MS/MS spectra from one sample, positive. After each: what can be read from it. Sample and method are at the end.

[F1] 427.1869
208.063 [90%] C13H8N2O+•
209.071 [12%] C13H9N2O+
236.058 [100%] C14H8N2O2+•
237.066 [21%] C14H9N2O2+
253.061 [38%] C14H9N2O3+
254.069 [81%] C14H10N2O3+•
263.081 [17%] C16H11N2O2+
321.087 [21%]
331.144 [35%] C21H19N2O2+ (C2H8O4 lost)
349.154 [14%] C21H21N2O3+ (C2H6O3 lost)
359.139 [31%] C22H19N2O3+ (CH8O3 lost)
377.149 [17%] C22H21N2O4+ (CH6O2 lost)
409.175 [16%] C23H25N2O5+ (H2O lost)
427.186 [36%] C23H27N2O6+ precursor
ID: Likely formula C23H26N2O6 ([M+H]+, ion C23H27N2O6+). (p = 0.99). Retention time: 7.6 min.

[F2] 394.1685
84.044 [31%] C4H6NO+
88.039 [19%] C3H6NO2+
121.101 [46%] C9H13+
123.117 [13%] C9H15+
130.050 [100%] C5H8NO3+
157.101 [20%] C12H13+
185.133 [33%] C14H17+
213.127 [85%] C15H17O+
217.105 [19%] C14H17S+
245.100 [53%] C15H17OS+
247.115 [38%] C15H19OS+
270.131 [16%] C17H20NS+
288.142 [23%] C17H22NOS+
334.147 [16%] C18H24NO3S+ (C2H4O2 lost)
ID: Ion formula C20H28NO5S+; adduct and structure open. (p = 0.98). Retention time: 7.7 min.

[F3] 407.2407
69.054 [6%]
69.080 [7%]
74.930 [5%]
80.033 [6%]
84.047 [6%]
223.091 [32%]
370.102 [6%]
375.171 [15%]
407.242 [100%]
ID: Unassigned. Retention time: 7.9 min.

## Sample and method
Source: Amycolatopsis japonicum
MS platform: Orbitrap ID-X
Preparation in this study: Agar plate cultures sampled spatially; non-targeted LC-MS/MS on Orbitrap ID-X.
Setting: agar plate
Genotype: EDDS gene deletion mutant
Data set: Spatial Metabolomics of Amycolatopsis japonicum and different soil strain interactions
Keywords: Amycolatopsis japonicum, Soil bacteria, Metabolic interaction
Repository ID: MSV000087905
